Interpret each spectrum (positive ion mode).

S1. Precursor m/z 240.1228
**very strong** 95.085 [C7H11+],165.091 [C10H13O2+]
**medium** 67.054 [C5H7+],91.064,109.101 [C8H13+],119.085 [C9H11+],137.096 [C9H13O+],147.080 [C10H11O+],155.106 [C9H15O2+],166.123 [C10H16NO+],183.101 [C10H15O3+],201.113 [C10H17O4+],212.128 [C11H18NO3+]
**weak** 55.054 [C4H7+],58.966,76.039 [C2H6NO2+],79.921,81.070 [C6H9+],89.060,91.069,93.070 [C7H9+],113.060 [C6H9O2+],141.905,190.108,194.118 [C11H16NO2+],195.123,240.123 [C12H18NO4+ precursor]
Call: Ion formula C12H18NO4+; adduct and structure open. Likely class: Carboxylic acids and derivatives. Estimated probability 1.00. Eluted at 4.2 min.

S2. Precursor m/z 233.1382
**very strong** 133.101 [C10H13+],215.128 [C11H19O4+]
**strong** 151.112 [C10H15O+]
**medium** 67.054 [C5H7+],91.054 [C7H7+],105.070 [C8H9+],107.085 [C8H11+],109.101 [C8H13+],161.096 [C11H13O+],179.106 [C11H15O2+]
**weak** 55.018 [C3H3O+],55.055,69.070,79.054 [C6H7+],81.070 [C6H9+],83.049 [C5H7O+],85.065 [C5H9O+],93.070 [C7H9+],95.049 [C6H7O+],117.070,119.086 [C9H11+],123.117 [C9H15+],143.086,197.117 [C11H17O3+]
Call: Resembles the [M+H]+ spectrum of Hydroxysebacic acid (O=C(O)CCCCCCC(O)CC(=O)O, m/z 219.1227); the precursor differs by +CH2. Ion C11H21O5+, neutral C11H20O5. The scaffold is a hypothesis. Eluted at 4.2 min.

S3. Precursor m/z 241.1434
**very strong** 119.086 [C9H11+],137.096 [C9H13O+],241.141 [C13H21O4+ precursor]
**strong** 67.054 [C5H7+],91.054 [C7H7+],91.065,95.085 [C7H11+],147.080 [C10H11O+],165.091 [C10H13O2+],177.127 [C12H17O+],205.122 [C13H17O2+]
**medium** 79.054 [C6H7+],81.070 [C6H9+],93.070 [C7H9+],105.069 [C8H9+],109.101 [C8H13+],117.070 [C9H9+],121.065 [C8H9O+],166.095,183.101 [C10H15O3+],187.112 [C13H15O+],223.132
**weak** 55.018 [C3H3O+],55.933,59.091,71.009,135.908
Call: Ion formula C13H21O4+; adduct and structure open. Estimated probability 0.96. Eluted at 4.3 min.
Candidates for C13H20O4 [M+H]+, with the chance of each: 5-(cyclohexylmethyl)-2,2-dimethyl-1,3-dioxane-4,6-dione, CC1(C)OC(=O)C(CC2CCCCC2)C(=O)O1 18%; CC1(C)OC(=O)C=C(CC(O)C2CCCC2)O1 3%; CC1COC(=O)C=CCCCCCCC(=O)O1 (in silico) 3%; none of these 76%

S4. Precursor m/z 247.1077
**very strong** 159.092 [C10H11N2+ tryptophan immonium],188.070 [C11H10NO2+]
**strong** 130.065 [C9H8N+ indolylmethyl (quinolinium)],132.081 [C9H10N+],146.060 [C9H8NO+],201.102 [C12H13N2O+]
**medium** 118.065 [C8H8N+],144.081 [C10H10N+],170.060 [C11H8NO+],205.097 [C11H13N2O2+]
**weak** 115.054 [C9H7+],142.065 [C10H8N+],160.075 [C10H10NO+],169.076 [C11H9N2+],187.087 [C11H11N2O+],229.096 [C13H13N2O2+],247.108 [C13H15N2O3+ precursor]
Call: C13H14N2O3, seen as [M+H]+. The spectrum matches N-Acetyltryptophan, c1ccc2[nH]cc(CC(NC(C)=O)C(=O)O)c2c1 (MSI level 2). Belongs to Organic acids and derivatives / Carboxylic acids and derivatives. Eluted at 4.3 min.

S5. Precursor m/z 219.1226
**very strong** 69.070 [C5H9+],143.070 [C7H11O3+]
**strong** 97.065 [C6H9O+],201.112 [C10H17O4+]
**medium** 73.065 [C4H9O+],79.054 [C6H7+],115.075 [C6H11O2+],161.081 [C7H13O4+]
**weak** 81.033 [C5H5O+],119.085,125.060 [C7H9O2+],137.096
Call: C10H19O5+; most likely C10H18O5 as [M+H]+. No structure assigned. Likely class: Hydroxy acids and derivatives. Estimated probability 1.00. Eluted at 4.2 min.
Candidates for C10H18O5 [M+H]+, with the chance of each: 7-(3-hydroxypropoxy)-7-oxoheptanoic acid, O=C(O)CCCCCC(=O)OCCCO (in silico) 14%; CC(O)COC(=O)CCCCCC(=O)O (in silico) 3%; none of these 83%

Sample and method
Source: Mus musculus
Acquired on: Q Exactive
Preparation in this study: Tissue and feces homogenized in PBS, extracted with cold 70% methanol, diluted 1:1 with internal standard; C18 UPLC (12 min gradient), Q Exactive positive mode data-dependent MS/MS.
Sample: extract: 70% methanol; material: blood serum; genotype: Baat knockout
Study: BAAT knockout mouse metabolome
MassIVE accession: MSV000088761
